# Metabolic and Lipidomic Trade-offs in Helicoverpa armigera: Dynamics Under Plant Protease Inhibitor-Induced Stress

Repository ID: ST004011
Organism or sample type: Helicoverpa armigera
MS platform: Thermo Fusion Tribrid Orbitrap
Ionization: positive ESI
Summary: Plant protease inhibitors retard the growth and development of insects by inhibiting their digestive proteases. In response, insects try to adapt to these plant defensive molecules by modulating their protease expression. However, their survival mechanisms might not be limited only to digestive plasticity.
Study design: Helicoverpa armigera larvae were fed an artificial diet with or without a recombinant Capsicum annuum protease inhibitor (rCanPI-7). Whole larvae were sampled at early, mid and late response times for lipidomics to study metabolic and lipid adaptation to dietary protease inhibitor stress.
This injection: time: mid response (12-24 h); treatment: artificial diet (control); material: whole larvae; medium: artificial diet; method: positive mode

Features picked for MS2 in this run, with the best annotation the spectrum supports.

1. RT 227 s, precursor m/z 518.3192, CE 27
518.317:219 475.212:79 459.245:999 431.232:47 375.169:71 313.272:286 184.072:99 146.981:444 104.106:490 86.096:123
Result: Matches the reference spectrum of LPC 16:0: C24H50NO7P, ion [M+Na]+. Branching and the place of the chain on the backbone are not determined. Compound class: lysophosphatidylcholine.
Peak formulas, by exact mass: 86.096 C5H12N+; 104.106 C5H14NO+; 146.981 C2H5NaO4P+; 313.272 C19H37O3+; 459.245 C21H41NaO7P+ (C3H9N lost); 518.317 C24H50NNaO7P+ precursor

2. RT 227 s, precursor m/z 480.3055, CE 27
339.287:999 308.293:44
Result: Lipid: LPE 18:1 (C23H46NO7P, [M+H]+).
Peak formulas, by exact mass: 308.293 C20H38NO+ (C3H9O6P lost); 339.287 C21H39O3+ (C2H8NO4P lost)

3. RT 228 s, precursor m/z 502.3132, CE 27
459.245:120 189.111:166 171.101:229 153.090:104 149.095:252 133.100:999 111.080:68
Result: Level 3: C29H40O6 | [M+NH4]+ | CCCc1ccc(C2OC(C(O)CO)C3OC(c4ccc(CCC)cc4)OC(CCC)C3O2)cc1 or isomer.
Peak formulas, by exact mass: 133.100 C10H13+; 149.095 C10H13O+; 153.090 C9H13O2+; 171.101 C9H15O3+; 189.111 C9H17O4+

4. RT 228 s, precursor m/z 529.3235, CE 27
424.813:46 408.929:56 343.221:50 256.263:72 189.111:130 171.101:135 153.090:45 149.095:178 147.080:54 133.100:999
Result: No annotation.

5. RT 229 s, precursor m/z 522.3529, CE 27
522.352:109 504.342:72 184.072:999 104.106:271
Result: lysophosphatidylcholine; LPC 18:1; C26H52NO7P; [M+H]+.
Peak formulas, by exact mass: 104.106 C5H14NO+; 184.072 C5H15NO4P+; 504.342 C26H51NO6P+ (H2O lost); 522.352 C26H53NO7P+ precursor

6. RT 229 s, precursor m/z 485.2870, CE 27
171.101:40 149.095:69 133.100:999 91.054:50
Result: Level 3: C29H40O6 | [M+H]+ | CCCc1ccc(C2OC(C(O)CO)C3OC(c4ccc(CCC)cc4)OC(CCC)C3O2)cc1 or isomer.
Peak formulas, by exact mass: 91.054 C7H7+; 133.100 C10H13+; 149.095 C10H13O+

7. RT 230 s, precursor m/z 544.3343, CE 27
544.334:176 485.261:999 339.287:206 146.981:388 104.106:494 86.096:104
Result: Lipid LPC 18:1 (C26H52NO7P, [M+Na]+), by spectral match. The chain is known only by its carbons and double bonds. (lysophosphatidylcholine).
Peak formulas, by exact mass: 86.096 C5H12N+; 104.106 C5H14NO+; 146.981 C2H5NaO4P+; 485.261 C23H43NaO7P+ (C3H9N lost); 544.334 C26H52NNaO7P+ precursor

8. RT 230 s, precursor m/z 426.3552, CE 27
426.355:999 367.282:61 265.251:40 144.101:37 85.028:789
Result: [M+H]+ of CAR 18:1, C25H47NO4; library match, given at the level the spectrum supports.
Peak formulas, by exact mass: 85.028 C4H5O2+; 144.101 C7H14NO2+; 265.251 C18H33O+ (C7H15NO3 lost); 367.282 C22H39O4+ (C3H9N lost); 426.355 C25H48NO4+ precursor

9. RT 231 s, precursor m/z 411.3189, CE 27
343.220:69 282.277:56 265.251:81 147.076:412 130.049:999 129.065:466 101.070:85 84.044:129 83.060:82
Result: Ion C23H43N2O4+, likely [M+H]+ of C23H42N2O4; structure open. Likely class: Carboxylic acids and derivatives.
Peak formulas, by exact mass: 83.060 C4H7N2+; 84.044 C4H6NO+; 101.070 C4H9N2O+; 129.065 C5H9N2O2+; 130.049 C5H8NO3+; 147.076 C5H11N2O3+; 265.251 C18H33O+ (C5H10N2O3 lost); 282.277 C18H36NO+ (C5H7NO3 lost)

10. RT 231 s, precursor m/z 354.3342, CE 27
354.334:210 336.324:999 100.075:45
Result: Ion C22H44NO2+, likely [M+H]+ of C22H43NO2; structure open.
Candidates for C22H43NO2 [M+H]+, with the chance of each: 10% 4-[[(Z)-octadec-9-enyl]amino]butanoic acid, CCCCCCCCC=CCCCCCCCCNCCCC(=O)O; 90% something else
Peak formulas, by exact mass: 100.075 C5H10NO+; 336.324 C22H42NO+ (H2O lost); 354.334 C22H44NO2+ precursor

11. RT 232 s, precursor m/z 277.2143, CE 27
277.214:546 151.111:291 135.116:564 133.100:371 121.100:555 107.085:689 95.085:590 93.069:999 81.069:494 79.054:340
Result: Ion formula C18H29O2+; adduct and structure open.
Peak formulas, by exact mass: 79.054 C6H7+ (C12H22O2 lost); 81.069 C6H9+ (C12H20O2 lost); 93.069 C7H9+ (C11H20O2 lost); 95.085 C7H11+ (C11H18O2 lost); 107.085 C8H11+ (C10H18O2 lost); 121.100 C9H13+ (C9H16O2 lost); 133.100 C10H13+ (C8H16O2 lost); 135.116 C10H15+ (C8H14O2 lost); 151.111 C10H15O+ (C8H14O lost); 277.214 C18H29O2+ precursor

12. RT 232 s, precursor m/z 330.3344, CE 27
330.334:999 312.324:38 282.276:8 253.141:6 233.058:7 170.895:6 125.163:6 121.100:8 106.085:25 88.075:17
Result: Ion formula C20H44NO2+; adduct and structure open.
Peak formulas, by exact mass: 121.100 C9H13+; 282.276 C18H36NO+ (C2H8O lost); 312.324 C20H42NO+ (H2O lost); 330.334 C20H44NO2+ precursor

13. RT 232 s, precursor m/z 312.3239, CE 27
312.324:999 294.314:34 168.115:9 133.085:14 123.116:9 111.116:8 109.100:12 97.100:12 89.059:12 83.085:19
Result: Ion formula C20H42NO+; adduct and structure open.
Peak formulas, by exact mass: 83.085 C6H11+; 97.100 C7H13+; 109.100 C8H13+; 111.116 C8H15+; 123.116 C9H15+ (C11H27NO lost); 294.314 C20H40N+ (H2O lost); 312.324 C20H42NO+ precursor

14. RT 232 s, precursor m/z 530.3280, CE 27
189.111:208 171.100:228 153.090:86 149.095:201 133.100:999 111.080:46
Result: Level 3: C27H48NO7P | [M+H]+ | LPE 22:4 or isomer. The chain is known only by its carbons and double bonds.
Peak formulas, by exact mass: 111.080 C7H11O+; 133.100 C10H13+; 149.095 C10H13O+; 153.090 C9H13O2+; 171.100 C9H15O3+; 189.111 C9H17O4+

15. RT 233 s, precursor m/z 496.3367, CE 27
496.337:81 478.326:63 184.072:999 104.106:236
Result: lysophosphatidylcholine; LPC 16:0; C24H50NO7P; [M+H]+.
Peak formulas, by exact mass: 104.106 C5H14NO+; 184.072 C5H15NO4P+; 478.326 C24H49NO6P+ (H2O lost); 496.337 C24H51NO7P+ precursor

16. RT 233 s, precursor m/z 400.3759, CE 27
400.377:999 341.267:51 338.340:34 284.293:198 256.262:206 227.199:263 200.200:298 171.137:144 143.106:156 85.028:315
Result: Ion formula C24H50NO3+; adduct and structure open.
Candidates for C24H50NO3 [M]+, with the chance of each: 7% CCCCCCCCCCCCCCCCCOC(CC(=O)O)C[N+](C)(C)C (in silico); 6% CCCCCCCCCCCCCCCCCOC(=O)CC(O)C[N+](C)(C)C (in silico); 87% something else
Peak formulas, by exact mass: 85.028 C4H5O2+; 143.106 C8H15O2+; 171.137 C10H19O2+; 200.200 C12H26NO+; 227.199 C14H27O2+ (C10H23NO lost); 256.262 C16H34NO+ (C8H16O2 lost); 284.293 C18H38NO+ (C6H12O2 lost); 338.340 C22H44NO+ (C2H6O2 lost); 400.377 C24H50NO3+ precursor

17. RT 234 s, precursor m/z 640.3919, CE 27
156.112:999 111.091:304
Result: Not annotated.

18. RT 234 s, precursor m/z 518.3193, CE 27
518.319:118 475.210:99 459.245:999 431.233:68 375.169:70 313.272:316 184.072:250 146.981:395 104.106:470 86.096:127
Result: Level 3: C24H50NO7P | [M+Na]+ | LPC 16:0 or isomer.
Peak formulas, by exact mass: 86.096 C5H12N+; 104.106 C5H14NO+; 146.981 C2H5NaO4P+; 313.272 C19H37O3+; 459.245 C21H41NaO7P+ (C3H9N lost); 518.319 C24H50NNaO7P+ precursor

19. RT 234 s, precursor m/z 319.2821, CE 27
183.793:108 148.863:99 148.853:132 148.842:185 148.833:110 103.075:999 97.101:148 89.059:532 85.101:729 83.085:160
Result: Ion C18H39O4+, likely [M+H]+ of C18H38O4; structure open.
Candidates for C18H38O4 [M+H]+, with the chance of each: 11% 1-[2-[2-(2-methoxyethoxy)ethoxy]ethoxy]undecane, CCCCCCCCCCCOCCOCCOCCOC; 89% something else
Peak formulas, by exact mass: 83.085 C6H11+; 85.101 C6H13+; 97.101 C7H13+; 103.075 C5H11O2+

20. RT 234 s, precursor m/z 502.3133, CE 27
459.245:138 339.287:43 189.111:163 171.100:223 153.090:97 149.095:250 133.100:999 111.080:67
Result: Level 3: C29H40O6 | [M+NH4]+ | CCCc1ccc(C2OC(C(O)CO)C3OC(c4ccc(CCC)cc4)OC(CCC)C3O2)cc1 or isomer. Compound class: Benzenoids > Benzene and substituted derivatives.
Peak formulas, by exact mass: 133.100 C10H13+; 149.095 C10H13O+; 153.090 C9H13O2+; 171.100 C9H15O3+; 189.111 C9H17O4+

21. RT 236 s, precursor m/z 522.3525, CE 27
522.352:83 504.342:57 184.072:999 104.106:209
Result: Fragments are those of a lysophosphatidylcholine. Mass fits LPC 18:1, C26H52NO7P, as [M+H]+.
Peak formulas, by exact mass: 104.106 C5H14NO+; 184.072 C5H15NO4P+; 504.342 C26H51NO6P+ (H2O lost); 522.352 C26H53NO7P+ precursor

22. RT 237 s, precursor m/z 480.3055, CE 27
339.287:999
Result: [M+H]+ of LPE 18:1, C23H46NO7P (rule-based lipid annotation).
Peak formulas, by exact mass: 339.287 C21H39O3+ (C2H8NO4P lost)

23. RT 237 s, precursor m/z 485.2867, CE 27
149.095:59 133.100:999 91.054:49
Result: Level 3: C29H40O6 | [M+H]+ | CCCc1ccc(C2OC(C(O)CO)C3OC(c4ccc(CCC)cc4)OC(CCC)C3O2)cc1 or isomer.
Peak formulas, by exact mass: 91.054 C7H7+; 133.100 C10H13+; 149.095 C10H13O+

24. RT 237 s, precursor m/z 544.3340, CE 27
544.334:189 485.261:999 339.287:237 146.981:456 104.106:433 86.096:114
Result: C26H52NO7P, seen as [M+Na]+: LPC 18:1. Double-bond position and branching are not determined.
Peak formulas, by exact mass: 86.096 C5H12N+; 104.106 C5H14NO+; 146.981 C2H5NaO4P+; 485.261 C23H43NaO7P+ (C3H9N lost); 544.334 C26H52NNaO7P+ precursor

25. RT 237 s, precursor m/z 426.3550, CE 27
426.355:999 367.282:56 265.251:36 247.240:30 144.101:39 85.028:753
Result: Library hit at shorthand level: CAR 18:1 | C25H47NO4 | [M+H]+. Compound class: acylcarnitine.
Peak formulas, by exact mass: 85.028 C4H5O2+; 144.101 C7H14NO2+; 247.240 C18H31+ (C7H17NO4 lost); 265.251 C18H33O+ (C7H15NO3 lost); 367.282 C22H39O4+ (C3H9N lost); 426.355 C25H48NO4+ precursor

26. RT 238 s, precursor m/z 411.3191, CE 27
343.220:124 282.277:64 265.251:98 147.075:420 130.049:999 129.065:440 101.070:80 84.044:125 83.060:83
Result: Ion C23H43N2O4+, likely [M+H]+ of C23H42N2O4; structure open. Likely class: Carboxylic acids and derivatives.
Peak formulas, by exact mass: 83.060 C4H7N2+; 84.044 C4H6NO+; 101.070 C4H9N2O+; 129.065 C5H9N2O2+; 130.049 C5H8NO3+; 147.075 C5H11N2O3+; 265.251 C18H33O+ (C5H10N2O3 lost); 282.277 C18H36NO+ (C5H7NO3 lost)

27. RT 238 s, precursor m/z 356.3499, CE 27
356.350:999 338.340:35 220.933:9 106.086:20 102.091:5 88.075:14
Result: Ion formula C22H46NO2+; adduct and structure open.
Peak formulas, by exact mass: 338.340 C22H44NO+ (H2O lost); 356.350 C22H46NO2+ precursor

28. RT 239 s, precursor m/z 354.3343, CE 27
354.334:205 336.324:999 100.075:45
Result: Ion C22H44NO2+, likely [M+H]+ of C22H43NO2; structure open.
Candidates for C22H43NO2 [M+H]+, with the chance of each: 10% 4-[[(Z)-octadec-9-enyl]amino]butanoic acid, CCCCCCCCC=CCCCCCCCCNCCCC(=O)O; 90% something else
Peak formulas, by exact mass: 100.075 C5H10NO+; 336.324 C22H42NO+ (H2O lost); 354.334 C22H44NO2+ precursor

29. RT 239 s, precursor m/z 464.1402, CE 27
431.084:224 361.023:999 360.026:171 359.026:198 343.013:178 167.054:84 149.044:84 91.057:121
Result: No confident match or formula.

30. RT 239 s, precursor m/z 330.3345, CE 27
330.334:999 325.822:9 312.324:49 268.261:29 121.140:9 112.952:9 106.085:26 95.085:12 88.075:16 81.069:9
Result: Ion formula C20H44NO2+; adduct and structure open.
Peak formulas, by exact mass: 81.069 C6H9+; 95.085 C7H11+; 268.261 C17H34NO+ (C3H10O lost); 312.324 C20H42NO+ (H2O lost); 330.334 C20H44NO2+ precursor

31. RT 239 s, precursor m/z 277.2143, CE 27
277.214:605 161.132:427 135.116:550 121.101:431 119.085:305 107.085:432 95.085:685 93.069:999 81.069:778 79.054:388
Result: Ion formula C18H29O2+; adduct and structure open.
Peak formulas, by exact mass: 79.054 C6H7+ (C12H22O2 lost); 81.069 C6H9+ (C12H20O2 lost); 93.069 C7H9+ (C11H20O2 lost); 95.085 C7H11+ (C11H18O2 lost); 107.085 C8H11+ (C10H18O2 lost); 119.085 C9H11+ (C9H18O2 lost); 121.101 C9H13+ (C9H16O2 lost); 135.116 C10H15+ (C8H14O2 lost); 161.132 C12H17+ (C6H12O2 lost); 277.214 C18H29O2+ precursor

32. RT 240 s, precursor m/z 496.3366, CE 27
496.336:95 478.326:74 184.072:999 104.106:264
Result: LPC 16:0, C24H50NO7P, [M+H]+; lysophosphatidylcholine by its class-specific fragments. The spectrum gives chain length, not branching or attachment site.
Peak formulas, by exact mass: 104.106 C5H14NO+; 184.072 C5H15NO4P+; 478.326 C24H49NO6P+ (H2O lost); 496.336 C24H51NO7P+ precursor

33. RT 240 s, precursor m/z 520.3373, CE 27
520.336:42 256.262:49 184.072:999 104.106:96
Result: Fragments are those of a lysophosphatidylcholine. Mass fits LPC 18:2, C26H50NO7P, as [M+H]+. The chain is known only by its carbons and double bonds.
Peak formulas, by exact mass: 104.106 C5H14NO+; 184.072 C5H15NO4P+; 256.262 C16H34NO+; 520.336 C26H51NO7P+ precursor

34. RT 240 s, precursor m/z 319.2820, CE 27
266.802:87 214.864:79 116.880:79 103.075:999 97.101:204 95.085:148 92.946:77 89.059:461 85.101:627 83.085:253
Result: Ion C18H39O4+, likely [M+H]+ of C18H38O4; structure open. Likely class: Organooxygen compounds.
Candidates for C18H38O4 [M+H]+, with the chance of each: 11% 1-[2-[2-(2-methoxyethoxy)ethoxy]ethoxy]undecane, CCCCCCCCCCCOCCOCCOCCOC; 89% something else
Peak formulas, by exact mass: 83.085 C6H11+; 85.101 C6H13+; 95.085 C7H11+; 97.101 C7H13+; 103.075 C5H11O2+

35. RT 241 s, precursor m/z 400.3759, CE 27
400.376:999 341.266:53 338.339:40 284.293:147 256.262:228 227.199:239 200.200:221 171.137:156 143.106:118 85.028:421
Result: Ion formula C24H50NO3+; adduct and structure open.
Candidates for C24H50NO3 [M]+, with the chance of each: 7% CCCCCCCCCCCCCCCCCOC(CC(=O)O)C[N+](C)(C)C (in silico); 6% CCCCCCCCCCCCCCCCCOC(=O)CC(O)C[N+](C)(C)C (in silico); 87% something else
Peak formulas, by exact mass: 85.028 C4H5O2+; 143.106 C8H15O2+; 171.137 C10H19O2+; 200.200 C12H26NO+; 227.199 C14H27O2+ (C10H23NO lost); 256.262 C16H34NO+ (C8H16O2 lost); 284.293 C18H38NO+ (C6H12O2 lost); 338.339 C22H44NO+ (C2H6O2 lost); 400.376 C24H50NO3+ precursor

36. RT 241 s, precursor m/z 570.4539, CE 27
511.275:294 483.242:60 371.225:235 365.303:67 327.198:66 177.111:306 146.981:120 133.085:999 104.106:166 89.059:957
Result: Ion C29H64NO9+, likely [M+NH4]+ of C29H60O9; structure open. Likely class: Organooxygen compounds.
Candidates for C29H60O9 [M+NH4]+, with the chance of each: 26% CCCCCCCCCCCC(C)OCCOCCOCCOCCOCCOCCOCCOCCO; 14% CCCCCCCCCCCCCOCCOCCOCCOCCOCCOCCOCCOCCO; 4% CCCCCCCCCCC(CC)OCCOCCOCCOCCOCCOCCOCCOCCO (in silico); 3% CCCCCCC(CCCCCC)OCCOCCOCCOCCOCCOCCOCCOCCO (in silico); 53% something else
Peak formulas, by exact mass: 89.059 C4H9O2+; 133.085 C6H13O3+; 177.111 C8H17O4+; 327.198 C14H31O8+; 371.225 C16H35O9+ (C13H29N lost)

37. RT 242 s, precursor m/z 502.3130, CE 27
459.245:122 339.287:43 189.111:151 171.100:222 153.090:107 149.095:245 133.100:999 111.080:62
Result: Level 3: C29H40O6 | [M+NH4]+ | C(CC)c1ccc(C2OC(CCC)C3OC(c4ccc(CCC)cc4)OC(C(O)CO)C3O2)cc1 or isomer.
Peak formulas, by exact mass: 133.100 C10H13+; 149.095 C10H13O+; 153.090 C9H13O2+; 171.100 C9H15O3+; 189.111 C9H17O4+

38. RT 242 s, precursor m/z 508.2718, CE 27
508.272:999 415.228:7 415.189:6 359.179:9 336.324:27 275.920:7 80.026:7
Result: No annotation.
